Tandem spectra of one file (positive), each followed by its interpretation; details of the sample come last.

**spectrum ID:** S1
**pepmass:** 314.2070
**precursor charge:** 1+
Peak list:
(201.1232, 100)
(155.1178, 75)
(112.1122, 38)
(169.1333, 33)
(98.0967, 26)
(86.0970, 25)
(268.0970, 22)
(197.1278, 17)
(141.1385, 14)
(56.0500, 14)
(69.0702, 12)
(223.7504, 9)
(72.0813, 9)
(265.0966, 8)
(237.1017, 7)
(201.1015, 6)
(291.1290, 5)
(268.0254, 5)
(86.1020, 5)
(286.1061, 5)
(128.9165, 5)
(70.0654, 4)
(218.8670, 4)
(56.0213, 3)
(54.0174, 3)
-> Composition C15H28N3O4+; not identified further. Likely class: Carboxylic acids and derivatives. Estimated probability 0.99. It comes off at 135 s.
Peak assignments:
m/z 201.1232 C9H17N2O3+ (C6H11NO lost)
m/z 201.1015 C12H13N2O+ (C3H15NO3 lost)
m/z 197.1278 C10H17N2O2+ (C5H11NO2 lost)
m/z 169.1333 C9H17N2O+ (C6H11NO3 lost)
m/z 155.1178 C8H15N2O+ (C7H13NO3 lost)
m/z 141.1385 C8H17N2+ (C7H11NO4 lost)
m/z 112.1122 C7H14N+
m/z 98.0967 C6H12N+
m/z 86.0970 C5H12N+
m/z 72.0813 C4H10N+
m/z 70.0654 C4H8N+
m/z 69.0702 C5H9+
m/z 56.0500 C3H6N+

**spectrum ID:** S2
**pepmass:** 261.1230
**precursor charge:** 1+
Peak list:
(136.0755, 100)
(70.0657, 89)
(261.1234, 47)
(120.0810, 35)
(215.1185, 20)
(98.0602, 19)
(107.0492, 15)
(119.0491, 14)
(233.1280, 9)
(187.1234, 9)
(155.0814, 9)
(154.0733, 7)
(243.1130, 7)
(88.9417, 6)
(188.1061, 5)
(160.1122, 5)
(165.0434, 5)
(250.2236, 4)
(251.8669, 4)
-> Composition C14H17N2O3+; not identified further. Likely class: Carboxylic acids and derivatives. Possibly formed in the source. Estimated probability 1.00. It comes off at 151 s.
Peak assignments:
m/z 261.1234 precursor
m/z 243.1130 C14H15N2O2+ (H2O lost)
m/z 233.1280 C13H17N2O2+ (CO lost)
m/z 215.1185 C13H15N2O+ (CH2O2 lost)
m/z 188.1061 C12H14NO+ (C2H3NO2 lost)
m/z 187.1234 C12H15N2+ (C2H2O3 lost)
m/z 160.1122 C11H14N+ (C3H3NO3 lost)
m/z 155.0814 C7H11N2O2+ (C7H6O lost)
m/z 136.0755 C8H10NO+ (C6H7NO2 lost)
m/z 120.0810 C8H10N+ (C6H7NO3 lost)
m/z 119.0491 C8H7O+ (C6H10N2O2 lost)
m/z 107.0492 C7H7O+ (C7H10N2O2 lost)
m/z 98.0602 C5H8NO+ (C9H9NO2 lost)
m/z 70.0657 C4H8N+ (C10H9NO3 lost)

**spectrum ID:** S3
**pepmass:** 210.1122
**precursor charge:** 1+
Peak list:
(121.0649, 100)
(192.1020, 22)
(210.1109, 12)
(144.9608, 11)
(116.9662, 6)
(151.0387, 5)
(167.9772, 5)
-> Ion C11H16NO3+, likely [M+H]+ of C11H15NO3; structure open. Estimated probability 0.97. It comes off at 108 s.
Peak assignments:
m/z 210.1109 precursor
m/z 192.1020 C11H14NO2+ (H2O lost)
m/z 151.0387 C8H7O3+ (C3H9N lost)
m/z 121.0649 C8H9O+ (C3H7NO2 lost)

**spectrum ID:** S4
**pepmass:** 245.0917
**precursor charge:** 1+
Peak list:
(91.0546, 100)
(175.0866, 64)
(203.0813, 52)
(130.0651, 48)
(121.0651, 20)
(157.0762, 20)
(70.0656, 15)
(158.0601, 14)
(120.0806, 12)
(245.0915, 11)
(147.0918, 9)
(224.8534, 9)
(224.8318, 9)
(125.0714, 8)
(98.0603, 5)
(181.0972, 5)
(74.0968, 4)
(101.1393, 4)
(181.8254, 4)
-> Composition C13H13N2O3+; not identified further. Possibly formed in the source. Estimated probability 0.99. It comes off at 81 s.
Peak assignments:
m/z 245.0915 precursor
m/z 203.0813 C11H11N2O2+ (C2H2O lost)
m/z 175.0866 C10H11N2O+ (C3H2O2 lost)
m/z 158.0601 C10H8NO+ (C3H5NO2 lost)
m/z 157.0762 C10H9N2+ (C3H4O3 lost)
m/z 147.0918 C9H11N2+ (C4H2O3 lost)
m/z 130.0651 C9H8N+ (C4H5NO3 lost)
m/z 125.0714 C6H9N2O+ (C7H4O2 lost)
m/z 121.0651 C8H9O+ (C5H4N2O2 lost)
m/z 120.0806 C8H10N+ (C5H3NO3 lost)
m/z 98.0603 C5H8NO+ (C8H5NO2 lost)
m/z 91.0546 C7H7+ (C6H6N2O3 lost)
m/z 70.0656 C4H8N+ (C9H5NO3 lost)

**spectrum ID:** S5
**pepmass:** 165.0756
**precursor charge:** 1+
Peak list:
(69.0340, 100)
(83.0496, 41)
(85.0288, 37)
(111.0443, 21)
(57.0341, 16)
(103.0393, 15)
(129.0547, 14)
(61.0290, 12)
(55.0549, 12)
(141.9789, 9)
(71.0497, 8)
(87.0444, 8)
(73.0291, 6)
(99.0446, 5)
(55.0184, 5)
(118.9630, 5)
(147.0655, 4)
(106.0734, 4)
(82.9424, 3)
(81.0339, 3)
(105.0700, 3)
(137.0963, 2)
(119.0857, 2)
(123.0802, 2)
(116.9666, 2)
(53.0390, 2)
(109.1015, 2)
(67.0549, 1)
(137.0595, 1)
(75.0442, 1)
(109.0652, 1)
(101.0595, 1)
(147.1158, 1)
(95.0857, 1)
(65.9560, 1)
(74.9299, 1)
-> Composition C6H13O5+; not identified further. Likely class: Organooxygen compounds. Estimated probability 1.00. It comes off at 169 s.
Peak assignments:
m/z 147.0655 C6H11O4+ (H2O lost)
m/z 129.0547 C6H9O3+ (2 H2O lost)
m/z 111.0443 C6H7O2+ (3 H2O lost)
m/z 103.0393 C4H7O3+ (C2H6O2 lost)
m/z 99.0446 C5H7O2+ (CH6O3 lost)
m/z 87.0444 C4H7O2+ (C2H6O3 lost)
m/z 85.0288 C4H5O2+ (C2H8O3 lost)
m/z 83.0496 C5H7O+ (CH6O4 lost)
m/z 73.0291 C3H5O2+ (C3H8O3 lost)
m/z 71.0497 C4H7O+ (C2H6O4 lost)
m/z 69.0340 C4H5O+ (C2H8O4 lost)
m/z 61.0290 C2H5O2+ (C4H8O3 lost)
m/z 57.0341 C3H5O+ (C3H8O4 lost)
m/z 55.0549 C4H7+ (C2H6O5 lost)
m/z 55.0184 C3H3O+ (C3H10O4 lost)
Ranked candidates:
Mannitol, OCC(O)C(O)C(O)C(O)CO as [M+H-H2O]+ 0.30
1,5-anhydro-glucitol, OCC1OCC(O)C(O)C1O as [M+H]+ 0.08
2-(hydroxymethyl)pentane-1,2,3,4,5-pentol, OCC(O)C(O)C(O)(CO)CO as [M+H-H2O]+ 0.04
OCC(O)C(O)C(O)CC(O)O as [M+H-H2O]+ (in silico) 0.03
not listed 0.55

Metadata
Organism: Bacillus subtilis
Instrument: Q Exactive HF
Preparation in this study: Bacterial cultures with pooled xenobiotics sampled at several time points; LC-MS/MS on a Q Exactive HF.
Method: Q Exactive HF
Time: time point 0
Project: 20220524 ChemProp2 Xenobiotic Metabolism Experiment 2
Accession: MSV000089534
